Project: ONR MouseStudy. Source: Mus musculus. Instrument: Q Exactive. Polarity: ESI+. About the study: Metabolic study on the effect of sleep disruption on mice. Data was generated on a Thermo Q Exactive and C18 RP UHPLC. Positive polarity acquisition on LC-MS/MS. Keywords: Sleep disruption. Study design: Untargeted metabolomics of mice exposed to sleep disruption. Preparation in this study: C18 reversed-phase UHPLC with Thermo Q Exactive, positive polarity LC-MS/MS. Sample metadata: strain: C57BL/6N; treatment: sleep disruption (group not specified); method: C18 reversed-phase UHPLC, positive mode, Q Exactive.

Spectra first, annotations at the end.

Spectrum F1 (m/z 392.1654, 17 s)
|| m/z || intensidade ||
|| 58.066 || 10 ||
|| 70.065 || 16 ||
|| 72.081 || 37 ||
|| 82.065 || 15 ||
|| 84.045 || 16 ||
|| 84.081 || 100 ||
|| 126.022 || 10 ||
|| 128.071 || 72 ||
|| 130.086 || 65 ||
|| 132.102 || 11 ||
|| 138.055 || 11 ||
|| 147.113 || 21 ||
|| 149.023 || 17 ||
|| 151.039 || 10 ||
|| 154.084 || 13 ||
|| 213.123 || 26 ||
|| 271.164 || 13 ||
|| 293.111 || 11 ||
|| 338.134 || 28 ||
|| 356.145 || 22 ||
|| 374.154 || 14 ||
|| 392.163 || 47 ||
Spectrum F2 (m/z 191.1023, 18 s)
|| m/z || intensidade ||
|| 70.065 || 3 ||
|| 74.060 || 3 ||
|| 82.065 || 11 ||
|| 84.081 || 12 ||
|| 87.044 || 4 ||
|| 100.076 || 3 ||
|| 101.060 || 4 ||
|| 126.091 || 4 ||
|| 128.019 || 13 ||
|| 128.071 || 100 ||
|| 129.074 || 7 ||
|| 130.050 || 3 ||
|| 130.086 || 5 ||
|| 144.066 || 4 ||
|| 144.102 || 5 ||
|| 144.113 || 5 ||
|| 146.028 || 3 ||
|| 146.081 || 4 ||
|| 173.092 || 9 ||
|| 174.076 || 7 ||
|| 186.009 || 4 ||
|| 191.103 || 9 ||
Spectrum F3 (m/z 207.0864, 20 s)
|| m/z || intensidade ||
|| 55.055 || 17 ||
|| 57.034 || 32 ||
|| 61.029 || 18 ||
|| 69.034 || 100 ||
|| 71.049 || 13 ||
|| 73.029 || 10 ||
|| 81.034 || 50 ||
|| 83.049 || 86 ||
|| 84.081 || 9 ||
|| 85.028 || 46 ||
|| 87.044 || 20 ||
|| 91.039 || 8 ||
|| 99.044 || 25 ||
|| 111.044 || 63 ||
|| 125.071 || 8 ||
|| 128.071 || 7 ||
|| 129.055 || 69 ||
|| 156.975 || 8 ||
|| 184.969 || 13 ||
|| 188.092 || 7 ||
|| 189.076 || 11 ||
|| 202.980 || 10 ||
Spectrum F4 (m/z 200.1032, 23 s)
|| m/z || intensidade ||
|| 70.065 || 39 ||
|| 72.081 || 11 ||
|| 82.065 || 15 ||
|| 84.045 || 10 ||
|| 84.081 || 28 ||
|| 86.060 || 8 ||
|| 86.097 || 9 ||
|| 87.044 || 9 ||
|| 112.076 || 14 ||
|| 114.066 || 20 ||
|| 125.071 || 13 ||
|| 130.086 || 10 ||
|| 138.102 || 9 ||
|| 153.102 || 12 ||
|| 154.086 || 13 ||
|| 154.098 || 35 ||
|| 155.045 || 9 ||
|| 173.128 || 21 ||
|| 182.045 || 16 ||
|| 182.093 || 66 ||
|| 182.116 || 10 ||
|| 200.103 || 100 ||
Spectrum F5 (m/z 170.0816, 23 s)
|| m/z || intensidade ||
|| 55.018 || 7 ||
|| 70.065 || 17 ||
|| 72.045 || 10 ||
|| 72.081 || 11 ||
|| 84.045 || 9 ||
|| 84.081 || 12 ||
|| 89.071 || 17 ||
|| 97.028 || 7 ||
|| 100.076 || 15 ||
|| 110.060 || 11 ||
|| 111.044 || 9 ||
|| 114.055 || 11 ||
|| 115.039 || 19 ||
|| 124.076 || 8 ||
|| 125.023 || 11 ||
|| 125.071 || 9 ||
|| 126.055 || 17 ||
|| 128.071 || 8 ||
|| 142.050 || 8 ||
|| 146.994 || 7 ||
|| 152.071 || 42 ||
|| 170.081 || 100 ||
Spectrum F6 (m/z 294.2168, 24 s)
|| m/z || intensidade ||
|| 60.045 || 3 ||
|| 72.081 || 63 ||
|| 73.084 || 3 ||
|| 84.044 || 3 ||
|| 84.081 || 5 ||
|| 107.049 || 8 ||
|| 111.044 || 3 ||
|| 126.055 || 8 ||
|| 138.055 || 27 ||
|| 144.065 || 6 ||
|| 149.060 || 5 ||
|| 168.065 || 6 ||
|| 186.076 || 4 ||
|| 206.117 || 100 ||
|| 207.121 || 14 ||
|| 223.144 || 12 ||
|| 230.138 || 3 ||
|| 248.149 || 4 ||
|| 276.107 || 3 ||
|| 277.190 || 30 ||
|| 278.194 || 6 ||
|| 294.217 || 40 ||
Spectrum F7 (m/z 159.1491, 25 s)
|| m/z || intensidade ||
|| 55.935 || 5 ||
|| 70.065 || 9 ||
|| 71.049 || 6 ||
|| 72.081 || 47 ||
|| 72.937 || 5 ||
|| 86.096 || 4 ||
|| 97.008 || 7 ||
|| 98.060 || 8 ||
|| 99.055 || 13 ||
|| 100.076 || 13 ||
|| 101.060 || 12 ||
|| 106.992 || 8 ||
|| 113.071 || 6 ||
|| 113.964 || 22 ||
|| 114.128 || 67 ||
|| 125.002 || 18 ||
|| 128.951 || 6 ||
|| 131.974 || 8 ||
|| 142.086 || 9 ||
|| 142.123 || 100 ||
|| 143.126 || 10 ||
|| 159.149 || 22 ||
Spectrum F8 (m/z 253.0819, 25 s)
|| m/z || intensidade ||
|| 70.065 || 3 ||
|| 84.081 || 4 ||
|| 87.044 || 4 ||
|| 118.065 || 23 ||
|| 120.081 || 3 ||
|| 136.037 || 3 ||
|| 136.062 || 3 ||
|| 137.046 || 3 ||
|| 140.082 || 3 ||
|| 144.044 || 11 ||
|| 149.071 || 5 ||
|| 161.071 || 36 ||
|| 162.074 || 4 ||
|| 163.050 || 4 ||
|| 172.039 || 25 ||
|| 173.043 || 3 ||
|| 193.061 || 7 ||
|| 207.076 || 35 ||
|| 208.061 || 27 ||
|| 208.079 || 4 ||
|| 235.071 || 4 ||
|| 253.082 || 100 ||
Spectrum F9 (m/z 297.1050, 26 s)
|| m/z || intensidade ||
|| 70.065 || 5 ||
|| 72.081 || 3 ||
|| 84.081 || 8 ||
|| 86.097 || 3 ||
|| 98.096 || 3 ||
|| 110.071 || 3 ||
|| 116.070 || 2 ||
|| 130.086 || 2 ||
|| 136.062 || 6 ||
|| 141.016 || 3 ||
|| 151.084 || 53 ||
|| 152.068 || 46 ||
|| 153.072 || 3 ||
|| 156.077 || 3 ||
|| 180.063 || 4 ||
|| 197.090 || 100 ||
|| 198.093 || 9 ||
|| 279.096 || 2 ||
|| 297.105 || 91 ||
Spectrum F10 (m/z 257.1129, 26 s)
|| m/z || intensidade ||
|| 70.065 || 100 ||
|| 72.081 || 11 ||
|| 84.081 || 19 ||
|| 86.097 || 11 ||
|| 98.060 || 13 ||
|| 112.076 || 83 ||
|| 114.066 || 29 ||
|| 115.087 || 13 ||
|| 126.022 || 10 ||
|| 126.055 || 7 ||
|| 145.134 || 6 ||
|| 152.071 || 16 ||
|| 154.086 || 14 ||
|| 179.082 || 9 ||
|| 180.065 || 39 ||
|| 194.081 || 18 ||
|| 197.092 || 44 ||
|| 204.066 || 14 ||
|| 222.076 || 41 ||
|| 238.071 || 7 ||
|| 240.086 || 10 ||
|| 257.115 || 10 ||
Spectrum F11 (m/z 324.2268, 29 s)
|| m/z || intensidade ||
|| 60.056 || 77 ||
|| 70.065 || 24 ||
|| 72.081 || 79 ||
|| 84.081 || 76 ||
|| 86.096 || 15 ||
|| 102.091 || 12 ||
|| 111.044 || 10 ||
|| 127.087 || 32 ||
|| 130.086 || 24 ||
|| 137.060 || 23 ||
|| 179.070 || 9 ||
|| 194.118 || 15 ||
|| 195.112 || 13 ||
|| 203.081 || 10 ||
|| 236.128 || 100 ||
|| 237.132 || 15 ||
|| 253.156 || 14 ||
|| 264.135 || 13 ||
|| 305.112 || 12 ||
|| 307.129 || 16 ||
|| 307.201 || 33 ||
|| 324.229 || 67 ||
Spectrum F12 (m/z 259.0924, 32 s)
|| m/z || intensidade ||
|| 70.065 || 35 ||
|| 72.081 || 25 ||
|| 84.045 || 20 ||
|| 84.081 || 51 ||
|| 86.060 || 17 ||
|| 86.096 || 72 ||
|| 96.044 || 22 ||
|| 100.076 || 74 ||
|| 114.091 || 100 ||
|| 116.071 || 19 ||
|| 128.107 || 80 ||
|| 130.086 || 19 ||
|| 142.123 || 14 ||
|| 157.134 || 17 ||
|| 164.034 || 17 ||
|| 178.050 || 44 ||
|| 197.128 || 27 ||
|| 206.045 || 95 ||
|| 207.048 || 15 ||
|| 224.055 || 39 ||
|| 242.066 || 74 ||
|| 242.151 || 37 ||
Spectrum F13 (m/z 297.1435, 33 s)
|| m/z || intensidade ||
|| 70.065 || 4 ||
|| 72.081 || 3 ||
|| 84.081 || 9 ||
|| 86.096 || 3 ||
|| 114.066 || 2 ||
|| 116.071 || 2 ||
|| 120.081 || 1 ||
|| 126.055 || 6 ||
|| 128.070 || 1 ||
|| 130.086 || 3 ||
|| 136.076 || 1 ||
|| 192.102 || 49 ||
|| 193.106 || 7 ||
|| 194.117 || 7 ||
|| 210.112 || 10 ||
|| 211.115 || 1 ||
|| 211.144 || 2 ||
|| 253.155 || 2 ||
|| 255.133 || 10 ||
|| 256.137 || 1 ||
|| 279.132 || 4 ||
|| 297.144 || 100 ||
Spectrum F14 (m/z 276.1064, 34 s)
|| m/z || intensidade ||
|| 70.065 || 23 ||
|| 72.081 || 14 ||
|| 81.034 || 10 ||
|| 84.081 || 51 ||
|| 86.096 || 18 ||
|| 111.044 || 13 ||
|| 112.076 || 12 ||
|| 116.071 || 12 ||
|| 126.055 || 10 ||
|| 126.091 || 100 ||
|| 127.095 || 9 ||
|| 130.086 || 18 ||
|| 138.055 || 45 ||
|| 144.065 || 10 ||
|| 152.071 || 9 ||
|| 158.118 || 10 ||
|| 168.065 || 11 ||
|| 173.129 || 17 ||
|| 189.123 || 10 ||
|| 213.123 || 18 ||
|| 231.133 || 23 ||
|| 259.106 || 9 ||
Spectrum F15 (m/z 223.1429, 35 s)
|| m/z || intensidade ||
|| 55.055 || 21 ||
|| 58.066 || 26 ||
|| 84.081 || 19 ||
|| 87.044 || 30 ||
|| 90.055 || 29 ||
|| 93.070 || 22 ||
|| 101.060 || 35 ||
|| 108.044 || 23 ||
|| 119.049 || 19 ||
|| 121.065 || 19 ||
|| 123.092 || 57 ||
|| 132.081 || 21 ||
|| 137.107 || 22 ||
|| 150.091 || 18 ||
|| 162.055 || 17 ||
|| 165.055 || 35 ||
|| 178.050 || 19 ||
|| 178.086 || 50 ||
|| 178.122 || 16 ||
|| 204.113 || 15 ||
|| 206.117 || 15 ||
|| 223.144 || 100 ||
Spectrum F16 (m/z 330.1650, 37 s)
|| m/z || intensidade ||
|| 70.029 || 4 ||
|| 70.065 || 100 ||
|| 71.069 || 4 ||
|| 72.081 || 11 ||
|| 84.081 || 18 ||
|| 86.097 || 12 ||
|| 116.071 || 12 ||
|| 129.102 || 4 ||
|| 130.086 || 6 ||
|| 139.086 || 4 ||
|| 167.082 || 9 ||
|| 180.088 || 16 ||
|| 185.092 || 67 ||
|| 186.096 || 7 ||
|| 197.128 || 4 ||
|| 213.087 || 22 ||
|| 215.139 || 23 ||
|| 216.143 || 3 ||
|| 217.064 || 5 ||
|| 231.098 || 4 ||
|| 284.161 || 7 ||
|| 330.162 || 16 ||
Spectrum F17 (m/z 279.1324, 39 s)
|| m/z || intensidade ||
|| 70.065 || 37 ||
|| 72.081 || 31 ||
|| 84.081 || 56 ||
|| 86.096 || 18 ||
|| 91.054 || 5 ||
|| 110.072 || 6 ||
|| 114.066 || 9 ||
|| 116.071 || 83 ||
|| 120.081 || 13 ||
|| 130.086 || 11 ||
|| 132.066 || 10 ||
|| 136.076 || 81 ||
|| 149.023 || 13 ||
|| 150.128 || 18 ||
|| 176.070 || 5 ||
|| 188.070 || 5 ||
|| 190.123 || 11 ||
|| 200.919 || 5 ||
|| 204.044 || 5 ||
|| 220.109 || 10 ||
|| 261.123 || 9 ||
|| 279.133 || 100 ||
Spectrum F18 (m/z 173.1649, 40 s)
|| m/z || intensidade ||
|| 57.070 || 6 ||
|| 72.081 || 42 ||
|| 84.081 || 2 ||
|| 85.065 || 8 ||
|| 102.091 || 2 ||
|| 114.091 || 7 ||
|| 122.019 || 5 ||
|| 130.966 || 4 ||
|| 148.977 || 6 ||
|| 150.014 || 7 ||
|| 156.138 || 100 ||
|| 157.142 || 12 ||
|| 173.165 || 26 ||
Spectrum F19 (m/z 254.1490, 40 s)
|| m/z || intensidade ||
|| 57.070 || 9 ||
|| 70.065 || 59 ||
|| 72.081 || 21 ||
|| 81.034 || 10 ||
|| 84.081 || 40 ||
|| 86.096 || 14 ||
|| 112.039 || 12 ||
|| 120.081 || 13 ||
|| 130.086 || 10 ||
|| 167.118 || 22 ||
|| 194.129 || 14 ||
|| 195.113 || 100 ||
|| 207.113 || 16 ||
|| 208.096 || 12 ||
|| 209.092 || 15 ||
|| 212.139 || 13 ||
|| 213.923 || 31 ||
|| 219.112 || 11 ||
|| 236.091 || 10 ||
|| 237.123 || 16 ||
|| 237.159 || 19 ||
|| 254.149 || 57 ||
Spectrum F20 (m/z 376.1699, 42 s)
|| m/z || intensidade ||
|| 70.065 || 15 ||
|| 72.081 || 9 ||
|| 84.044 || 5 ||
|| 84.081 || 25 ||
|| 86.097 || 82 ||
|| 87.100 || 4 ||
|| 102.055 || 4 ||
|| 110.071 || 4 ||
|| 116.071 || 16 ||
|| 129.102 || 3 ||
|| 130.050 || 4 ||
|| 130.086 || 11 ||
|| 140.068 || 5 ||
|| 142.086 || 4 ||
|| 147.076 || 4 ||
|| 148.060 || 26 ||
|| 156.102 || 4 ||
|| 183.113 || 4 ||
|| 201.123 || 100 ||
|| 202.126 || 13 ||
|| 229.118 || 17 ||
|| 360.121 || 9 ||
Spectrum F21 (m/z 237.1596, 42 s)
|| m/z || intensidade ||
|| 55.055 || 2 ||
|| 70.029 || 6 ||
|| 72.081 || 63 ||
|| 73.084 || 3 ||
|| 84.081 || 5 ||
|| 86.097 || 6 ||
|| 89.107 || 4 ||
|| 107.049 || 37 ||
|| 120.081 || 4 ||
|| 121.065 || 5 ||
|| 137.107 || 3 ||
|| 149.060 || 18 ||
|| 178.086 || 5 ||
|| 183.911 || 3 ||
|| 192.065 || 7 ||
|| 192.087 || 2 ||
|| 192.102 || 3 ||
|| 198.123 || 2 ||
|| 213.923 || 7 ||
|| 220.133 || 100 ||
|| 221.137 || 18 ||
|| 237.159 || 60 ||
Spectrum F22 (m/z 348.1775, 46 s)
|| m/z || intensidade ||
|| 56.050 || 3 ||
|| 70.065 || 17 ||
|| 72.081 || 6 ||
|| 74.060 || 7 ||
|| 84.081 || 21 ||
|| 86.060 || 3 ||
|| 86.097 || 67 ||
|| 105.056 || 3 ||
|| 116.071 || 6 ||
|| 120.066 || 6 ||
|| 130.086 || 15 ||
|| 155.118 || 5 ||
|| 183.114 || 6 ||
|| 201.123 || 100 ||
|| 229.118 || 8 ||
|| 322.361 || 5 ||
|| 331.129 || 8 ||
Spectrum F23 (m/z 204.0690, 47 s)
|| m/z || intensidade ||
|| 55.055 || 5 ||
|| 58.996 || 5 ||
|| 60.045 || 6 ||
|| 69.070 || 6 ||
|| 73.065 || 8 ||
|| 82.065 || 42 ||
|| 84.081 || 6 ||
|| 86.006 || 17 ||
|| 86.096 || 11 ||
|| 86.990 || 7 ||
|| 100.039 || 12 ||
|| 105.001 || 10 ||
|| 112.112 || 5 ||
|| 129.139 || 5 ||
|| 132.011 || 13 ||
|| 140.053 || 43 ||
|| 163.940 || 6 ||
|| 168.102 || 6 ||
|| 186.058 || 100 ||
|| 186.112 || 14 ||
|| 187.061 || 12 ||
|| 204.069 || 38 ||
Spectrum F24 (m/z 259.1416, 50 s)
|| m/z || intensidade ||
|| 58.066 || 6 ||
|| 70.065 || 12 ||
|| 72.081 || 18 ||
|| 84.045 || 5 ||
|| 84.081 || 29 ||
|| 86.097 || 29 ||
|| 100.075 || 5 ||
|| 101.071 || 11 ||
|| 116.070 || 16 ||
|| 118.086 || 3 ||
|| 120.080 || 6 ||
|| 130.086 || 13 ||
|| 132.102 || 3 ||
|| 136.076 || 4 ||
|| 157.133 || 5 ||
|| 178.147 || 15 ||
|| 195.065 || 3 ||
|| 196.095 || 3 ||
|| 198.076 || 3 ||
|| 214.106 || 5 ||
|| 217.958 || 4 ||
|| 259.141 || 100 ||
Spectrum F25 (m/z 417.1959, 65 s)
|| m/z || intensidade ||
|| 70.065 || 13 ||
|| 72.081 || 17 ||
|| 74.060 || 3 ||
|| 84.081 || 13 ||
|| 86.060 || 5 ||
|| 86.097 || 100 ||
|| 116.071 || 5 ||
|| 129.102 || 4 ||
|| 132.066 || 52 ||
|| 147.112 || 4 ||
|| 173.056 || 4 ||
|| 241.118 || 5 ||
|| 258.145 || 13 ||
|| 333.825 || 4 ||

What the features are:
F1 (392.1654): C15H26N3O9+; most likely C15H25N3O9 as [M+H]+. No structure assigned. Class: Carboxylic acids and derivatives.
Assigned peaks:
  m/z 392.163 C15H26N3O9+ (precursor)
  m/z 374.154 C15H24N3O8+
  m/z 356.145 C15H22N3O7+
  m/z 338.134 C15H20N3O6+
  m/z 271.164 C13H23N2O4+
  m/z 213.123 C10H17N2O3+
  m/z 151.039 C8H7O3+
  m/z 149.023 C8H5O3+
  m/z 147.113 C6H15N2O2+
  m/z 138.055 C7H8NO2+
  m/z 132.102 C6H14NO2+
  m/z 130.086 C6H12NO2+
  m/z 128.071 C6H10NO2+
  m/z 84.081 C5H10N+
  m/z 84.045 C4H6NO+
  m/z 82.065 C5H8N+
  m/z 72.081 C4H10N+
  m/z 70.065 C4H8N+
  m/z 58.066 C3H8N+
F2 (191.1023): The ion is C7H15N2O4+.
Assigned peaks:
  m/z 191.103 C7H15N2O4+ (precursor)
  m/z 174.076 C7H12NO4+
  m/z 173.092 C7H13N2O3+
  m/z 146.081 C6H12NO3+
  m/z 130.086 C6H12NO2+
  m/z 128.071 C6H10NO2+
  m/z 101.060 C5H9O2+
  m/z 84.081 C5H10N+
  m/z 82.065 C5H8N+
F3 (207.0864): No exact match. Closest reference: Arabino-2-deoxyhexose, OCC1OC(O)CC(O)C1O ([M+H]+ 165.0757), shifted by +42.0106 (+C2H2O). (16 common, 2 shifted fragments) So [M+H]+ of C8H14O6. Reads as an acetyl group added. The formula is firmer than the structure.
Assigned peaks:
  m/z 189.076 C8H13O5+
  m/z 129.055 C6H9O3+
  m/z 111.044 C6H7O2+
  m/z 99.044 C5H7O2+
  m/z 91.039 C3H7O3+
  m/z 87.044 C4H7O2+
  m/z 85.028 C4H5O2+
  m/z 83.049 C5H7O+
  m/z 81.034 C5H5O+
  m/z 73.029 C3H5O2+
  m/z 71.049 C4H7O+
  m/z 69.034 C4H5O+
  m/z 61.029 C2H5O2+
  m/z 57.034 C3H5O+
  m/z 55.055 C4H7+
F4 (200.1032): C8H14N3O3+; most likely C8H13N3O3 as [M+H]+. No structure assigned.
Assigned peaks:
  m/z 200.103 C8H14N3O3+ (precursor)
  m/z 182.093 C8H12N3O2+
  m/z 155.045 C6H7N2O3+
  m/z 154.098 C7H12N3O+
  m/z 138.102 C7H12N3+
  m/z 130.086 C6H12NO2+
  m/z 125.071 C6H9N2O+
  m/z 114.066 C4H8N3O+
  m/z 112.076 C6H10NO+
  m/z 87.044 C4H7O2+
  m/z 86.097 C5H12N+
  m/z 86.060 C4H8NO+
  m/z 84.081 C5H10N+
  m/z 84.045 C4H6NO+
  m/z 82.065 C5H8N+
  m/z 72.081 C4H10N+
  m/z 70.065 C4H8N+
F5 (170.0816): The ion is C8H12NO3+.
Assigned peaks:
  m/z 170.081 C8H12NO3+ (precursor)
  m/z 152.071 C8H10NO2+
  m/z 142.050 C6H8NO3+
  m/z 128.071 C6H10NO2+
  m/z 126.055 C6H8NO2+
  m/z 125.023 C6H5O3+
  m/z 124.076 C7H10NO+
  m/z 115.039 C5H7O3+
  m/z 114.055 C5H8NO2+
  m/z 111.044 C6H7O2+
  m/z 110.060 C6H8NO+
  m/z 100.076 C5H10NO+
  m/z 97.028 C5H5O2+
  m/z 84.081 C5H10N+
  m/z 84.045 C4H6NO+
  m/z 72.081 C4H10N+
  m/z 72.045 C3H6NO+
  m/z 70.065 C4H8N+
  m/z 55.018 C3H3O+
F6 (294.2168): Level 3: related to the [M+H]+ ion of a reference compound, NCCCCNCCCNC(=O)C=Cc1ccccc1, with +H2O (+18.0106 Da). (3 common, 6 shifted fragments) That gives C16H28N3O2+. The formula is firmer than the structure.
Assigned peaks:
  m/z 294.217 C16H28N3O2+ (precursor)
  m/z 277.190 C16H25N2O2+
  m/z 223.144 C12H19N2O2+
  m/z 206.117 C12H16NO2+
  m/z 149.060 C9H9O2+
  m/z 72.081 C4H10N+
F7 (159.1491): C8H19N2O+; most likely C8H18N2O as [M+H]+. No structure assigned.
Assigned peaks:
  m/z 159.149 C8H19N2O+ (precursor)
  m/z 142.123 C8H16NO+
  m/z 114.128 C7H16N+
  m/z 100.076 C5H10NO+
  m/z 86.096 C5H12N+
  m/z 72.081 C4H10N+
  m/z 71.049 C4H7O+
  m/z 70.065 C4H8N+
F8 (253.0819): C11H13N2O5+; most likely C11H12N2O5 as [M+H]+. No structure assigned.
Possible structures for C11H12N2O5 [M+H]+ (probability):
  2-[(2-aminobenzoyl)amino]butanedioic acid, Nc1ccccc1C(=O)NC(CC(=O)O)C(=O)O, p=0.10
  something else, p=0.90
Assigned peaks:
  m/z 253.082 C11H13N2O5+ (precursor)
  m/z 235.071 C11H11N2O4+
  m/z 208.061 C10H10NO4+
  m/z 207.076 C10H11N2O3+
  m/z 193.061 C9H9N2O3+
  m/z 172.039 C10H6NO2+
  m/z 163.050 C8H7N2O2+
  m/z 161.071 C9H9N2O+
  m/z 149.071 C8H9N2O+
  m/z 144.044 C9H6NO+
  m/z 120.081 C8H10N+
  m/z 118.065 C8H8N+
  m/z 87.044 C4H7O2+
  m/z 84.081 C5H10N+
  m/z 70.065 C4H8N+
F9 (297.1050): C11H18N2NaO6+; most likely C11H18N2O6 as [M+Na]+. No structure assigned.
Possible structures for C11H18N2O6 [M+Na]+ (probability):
  CC(=O)NCCCC(NC(=O)CCC(=O)O)C(=O)O (in silico), p=0.12
  something else, p=0.88
Assigned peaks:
  m/z 297.105 C11H18N2NaO6+ (precursor)
  m/z 197.090 C7H14N2NaO3+
  m/z 180.063 C7H11NNaO3+
  m/z 152.068 C6H11NNaO2+
  m/z 151.084 C6H12N2NaO+
  m/z 84.081 C5H10N+
  m/z 70.065 C4H8N+
F10 (257.1129): The ion is C11H17N2O5+. Class: Carboxylic acids and derivatives.
Assigned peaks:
  m/z 257.115 C11H17N2O5+ (precursor)
  m/z 240.086 C11H14NO5+
  m/z 222.076 C11H12NO4+
  m/z 204.066 C11H10NO3+
  m/z 197.092 C9H13N2O3+
  m/z 194.081 C10H12NO3+
  m/z 180.065 C9H10NO3+
  m/z 179.082 C9H11N2O2+
  m/z 154.086 C8H12NO2+
  m/z 152.071 C8H10NO2+
  m/z 126.055 C6H8NO2+
  m/z 115.087 C5H11N2O+
  m/z 112.076 C6H10NO+
  m/z 98.060 C5H8NO+
  m/z 86.097 C5H12N+
  m/z 84.081 C5H10N+
  m/z 72.081 C4H10N+
  m/z 70.065 C4H8N+
F11 (324.2268): C17H30N3O3+; most likely C17H29N3O3 as [M+H]+. No structure assigned.
Assigned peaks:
  m/z 324.229 C17H30N3O3+ (precursor)
  m/z 307.201 C17H27N2O3+
  m/z 253.156 C13H21N2O3+
  m/z 236.128 C13H18NO3+
  m/z 195.112 C10H15N2O2+
  m/z 194.118 C11H16NO2+
  m/z 179.070 C10H11O3+
  m/z 137.060 C8H9O2+
  m/z 130.086 C6H12NO2+
  m/z 127.087 C6H11N2O+
  m/z 111.044 C6H7O2+
  m/z 102.091 C5H12NO+
  m/z 86.096 C5H12N+
  m/z 84.081 C5H10N+
  m/z 72.081 C4H10N+
  m/z 70.065 C4H8N+
F12 (259.0924): The ion is C10H15N2O6+.
Assigned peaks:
  m/z 242.066 C10H12NO6+
  m/z 224.055 C10H10NO5+
  m/z 206.045 C10H8NO4+
  m/z 178.050 C9H8NO3+
  m/z 164.034 C8H6NO3+
  m/z 130.086 C6H12NO2+
  m/z 128.107 C7H14NO+
  m/z 116.071 C5H10NO2+
  m/z 114.091 C6H12NO+
  m/z 100.076 C5H10NO+
  m/z 96.044 C5H6NO+
  m/z 86.096 C5H12N+
  m/z 86.060 C4H8NO+
  m/z 84.081 C5H10N+
  m/z 84.045 C4H6NO+
  m/z 72.081 C4H10N+
  m/z 70.065 C4H8N+
F13 (297.1435): C14H21N2O5+; most likely C14H20N2O5 as [M+H]+. No structure assigned.
Possible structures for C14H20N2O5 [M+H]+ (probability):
  CC(=O)NC(CCCCn1cc(O)c(=O)cc1C)C(=O)O (in silico), p=0.07
  CC(=O)NC(CCCCn1ccc(=O)c(O)c1C)C(=O)O (in silico), p=0.05
  CC(=O)NC(CCCCNCC(=O)c1ccco1)C(=O)O (in silico), p=0.04
  something else, p=0.84
Assigned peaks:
  m/z 297.144 C14H21N2O5+ (precursor)
  m/z 279.132 C14H19N2O4+
  m/z 255.133 C12H19N2O4+
  m/z 211.144 C11H19N2O2+
  m/z 210.112 C11H16NO3+
  m/z 194.117 C11H16NO2+
  m/z 192.102 C11H14NO2+
  m/z 130.086 C6H12NO2+
  m/z 126.055 C6H8NO2+
  m/z 86.096 C5H12N+
  m/z 84.081 C5H10N+
  m/z 72.081 C4H10N+
  m/z 70.065 C4H8N+
F14 (276.1064): The ion is C11H18NO7+.
Possible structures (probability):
  N-Acetylmuramic Acid, CC(=O)NC1C(O)OC(CO)C(O)C1OC(C)C(=O)O as [M+H-H2O]+, p=0.28
  CC(O)=NC1C2OCC(O2)C(O)C1OC(C)C(=O)O as [M+H]+, p=0.25
  C=CC(=O)N(C(C)=O)C1C(O)OC(CO)C(O)C1O as [M+H]+, p=0.23
  something else, p=0.24
Assigned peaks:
  m/z 168.065 C8H10NO3+
  m/z 158.118 C8H16NO2+
  m/z 152.071 C8H10NO2+
  m/z 144.065 C6H10NO3+
  m/z 138.055 C7H8NO2+
  m/z 130.086 C6H12NO2+
  m/z 126.091 C7H12NO+
  m/z 126.055 C6H8NO2+
  m/z 116.071 C5H10NO2+
  m/z 112.076 C6H10NO+
  m/z 111.044 C6H7O2+
  m/z 86.096 C5H12N+
  m/z 84.081 C5H10N+
  m/z 81.034 C5H5O+
  m/z 72.081 C4H10N+
  m/z 70.065 C4H8N+
F15 (223.1429): The ion is C12H19N2O2+.
Assigned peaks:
  m/z 223.144 C12H19N2O2+ (precursor)
  m/z 206.117 C12H16NO2+
  m/z 178.122 C11H16NO+
  m/z 178.086 C10H12NO2+
  m/z 150.091 C9H12NO+
  m/z 137.107 C8H13N2+
  m/z 132.081 C9H10N+
  m/z 123.092 C7H11N2+
  m/z 121.065 C8H9O+
  m/z 119.049 C8H7O+
  m/z 108.044 C6H6NO+
  m/z 101.060 C5H9O2+
  m/z 93.070 C7H9+
  m/z 90.055 C3H8NO2+
  m/z 87.044 C4H7O2+
  m/z 84.081 C5H10N+
  m/z 58.066 C3H8N+
  m/z 55.055 C4H7+
F16 (330.1650): C14H24N3O6+; most likely C14H23N3O6 as [M+H]+. No structure assigned.
Assigned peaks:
  m/z 330.162 C14H24N3O6+ (precursor)
  m/z 284.161 C13H22N3O4+
  m/z 215.139 C10H19N2O3+
  m/z 213.087 C9H13N2O4+
  m/z 185.092 C8H13N2O3+
  m/z 180.088 C9H12N2O2+•
  m/z 167.082 C8H11N2O2+
  m/z 130.086 C6H12NO2+
  m/z 116.071 C5H10NO2+
  m/z 86.097 C5H12N+
  m/z 84.081 C5H10N+
  m/z 72.081 C4H10N+
  m/z 70.065 C4H8N+
  m/z 70.029 C3H4NO+
F17 (279.1324): C14H19N2O4+; most likely C14H18N2O4 as [M+H]+. No structure assigned.
Possible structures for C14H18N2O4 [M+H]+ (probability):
  tyrosyl-proline, NC(Cc1ccc(O)cc1)C(=O)N1CCCC1C(=O)O, p=0.10
  something else, p=0.90
Assigned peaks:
  m/z 279.133 C14H19N2O4+ (precursor)
  m/z 261.123 C14H17N2O3+
  m/z 220.109 C13H16O3+•
  m/z 190.123 C12H16NO+
  m/z 188.070 C11H10NO2+
  m/z 176.070 C10H10NO2+
  m/z 150.128 C10H16N+
  m/z 149.023 C8H5O3+
  m/z 136.076 C8H10NO+
  m/z 132.066 C5H10NO3+
  m/z 130.086 C6H12NO2+
  m/z 120.081 C8H10N+
  m/z 116.071 C5H10NO2+
  m/z 91.054 C7H7+
  m/z 86.096 C5H12N+
  m/z 84.081 C5H10N+
  m/z 72.081 C4H10N+
  m/z 70.065 C4H8N+
F18 (173.1649): C9H21N2O+; most likely C9H20N2O as [M+H]+. No structure assigned. Class: Carboximidic acids and derivatives.
Assigned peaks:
  m/z 173.165 C9H21N2O+ (precursor)
  m/z 156.138 C9H18NO+
  m/z 114.091 C6H12NO+
  m/z 85.065 C5H9O+
  m/z 72.081 C4H10N+
  m/z 57.070 C4H9+
F19 (254.1490): Tentative composition C12H20N3O3+.
Assigned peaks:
  m/z 254.149 C12H20N3O3+ (precursor)
  m/z 237.123 C12H17N2O3+
  m/z 219.112 C12H15N2O2+
  m/z 212.139 C10H18N3O2+
  m/z 209.092 C10H13N2O3+
  m/z 208.096 C11H14NO3+
  m/z 207.113 C11H15N2O2+
  m/z 195.113 C10H15N2O2+
  m/z 194.129 C10H16N3O+
  m/z 167.118 C9H15N2O+
  m/z 130.086 C6H12NO2+
  m/z 120.081 C8H10N+
  m/z 112.039 C5H6NO2+
  m/z 86.096 C5H12N+
  m/z 84.081 C5H10N+
  m/z 81.034 C5H5O+
  m/z 72.081 C4H10N+
  m/z 70.065 C4H8N+
  m/z 57.070 C4H9+
F20 (376.1699): C15H26N3O8+; most likely C15H25N3O8 as [M+H]+. No structure assigned.
Possible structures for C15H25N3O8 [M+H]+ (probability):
  Asp-Ile-Glu, CCC(C)C(NC(=O)C(N)CC(=O)O)C(=O)NC(CCC(=O)O)C(=O)O, p=0.07
  Asp-Leu-Glu, CC(C)CC(NC(=O)C(N)CC(=O)O)C(=O)NC(CCC(=O)O)C(=O)O, p=0.05
  something else, p=0.88
Assigned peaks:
  m/z 229.118 C10H17N2O4+
  m/z 201.123 C9H17N2O3+
  m/z 156.102 C8H14NO2+
  m/z 148.060 C5H10NO4+
  m/z 130.086 C6H12NO2+
  m/z 116.071 C5H10NO2+
  m/z 102.055 C4H8NO2+
  m/z 86.097 C5H12N+
  m/z 84.081 C5H10N+
  m/z 84.044 C4H6NO+
  m/z 72.081 C4H10N+
  m/z 70.065 C4H8N+
F21 (237.1596): The ion is C13H21N2O2+.
Assigned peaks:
  m/z 237.159 C13H21N2O2+ (precursor)
  m/z 220.133 C13H18NO2+
  m/z 178.086 C10H12NO2+
  m/z 149.060 C9H9O2+
  m/z 121.065 C8H9O+
  m/z 107.049 C7H7O+
  m/z 86.097 C5H12N+
  m/z 84.081 C5H10N+
  m/z 72.081 C4H10N+
  m/z 70.029 C3H4NO+
F22 (348.1775): C14H26N3O7+; most likely C14H25N3O7 as [M+H]+. No structure assigned.
Possible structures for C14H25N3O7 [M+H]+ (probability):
  Asp-Leu-Thr, CC(C)CC(NC(=O)C(N)CC(=O)O)C(=O)NC(C(=O)O)C(C)O, p=0.19
  Asp-Ile-Thr, CCC(C)C(NC(=O)C(N)CC(=O)O)C(=O)NC(C(=O)O)C(C)O, p=0.13
  something else, p=0.68
Assigned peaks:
  m/z 229.118 C10H17N2O4+
  m/z 201.123 C9H17N2O3+
  m/z 183.114 C9H15N2O2+
  m/z 155.118 C8H15N2O+
  m/z 130.086 C6H12NO2+
  m/z 120.066 C4H10NO3+
  m/z 116.071 C5H10NO2+
  m/z 86.097 C5H12N+
  m/z 84.081 C5H10N+
  m/z 74.060 C3H8NO+
  m/z 72.081 C4H10N+
  m/z 70.065 C4H8N+
F23 (204.0690): The ion is C8H14NO3S+. Class: Carboxylic acids and derivatives.
Assigned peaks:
  m/z 204.069 C8H14NO3S+ (precursor)
  m/z 186.058 C8H12NO2S+
  m/z 140.053 C7H10NS+
  m/z 132.011 C4H6NO2S+
  m/z 112.112 C7H14N+
  m/z 105.001 C3H5O2S+
  m/z 100.039 C4H6NO2+
  m/z 86.990 C3H3OS+
  m/z 86.096 C5H12N+
  m/z 86.006 C3H4NS+
  m/z 84.081 C5H10N+
  m/z 82.065 C5H8N+
  m/z 73.065 C4H9O+
  m/z 69.070 C5H9+
  m/z 60.045 C2H6NO+
  m/z 58.996 C2H3S+
  m/z 55.055 C4H7+
F24 (259.1416): C13H20N2NaO2+; most likely C13H20N2O2 as [M+Na]+. No structure assigned. This ion alone may not settle the call.
Assigned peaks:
  m/z 259.141 C13H20N2NaO2+ (precursor)
  m/z 214.106 C11H15N2NaO+•
  m/z 178.147 C11H18N2+•
  m/z 157.133 C8H17N2O+
  m/z 136.076 C8H10NO+
  m/z 132.102 C6H14NO2+
  m/z 130.086 C6H12NO2+
  m/z 120.080 C8H10N+
  m/z 118.086 C5H12NO2+
  m/z 116.070 C5H10NO2+
  m/z 101.071 C4H9N2O+
  m/z 100.075 C5H10NO+
  m/z 86.097 C5H12N+
  m/z 84.081 C5H10N+
  m/z 84.045 C4H6NO+
  m/z 72.081 C4H10N+
  m/z 70.065 C4H8N+
  m/z 58.066 C3H8N+
F25 (417.1959): C17H29N4O8+; most likely C17H28N4O8 as [M+H]+. No structure assigned.
Possible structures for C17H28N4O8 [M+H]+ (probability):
  CCC(C)C(NC(=O)C(CC(=O)O)NC(=O)CN)C(=O)N1CC(O)CC1C(=O)O (in silico), p=0.15
  CC(C)CC(NC(=O)C(CC(=O)O)NC(=O)CN)C(=O)N1CC(O)CC1C(=O)O (in silico), p=0.04
  something else, p=0.81
Assigned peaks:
  m/z 258.145 C11H20N3O4+
  m/z 241.118 C11H17N2O4+
  m/z 173.056 C6H9N2O4+
  m/z 147.112 C6H15N2O2+
  m/z 132.066 C5H10NO3+
  m/z 129.102 C6H13N2O+
  m/z 116.071 C5H10NO2+
  m/z 86.097 C5H12N+
  m/z 86.060 C4H8NO+
  m/z 84.081 C5H10N+
  m/z 72.081 C4H10N+
  m/z 70.065 C4H8N+
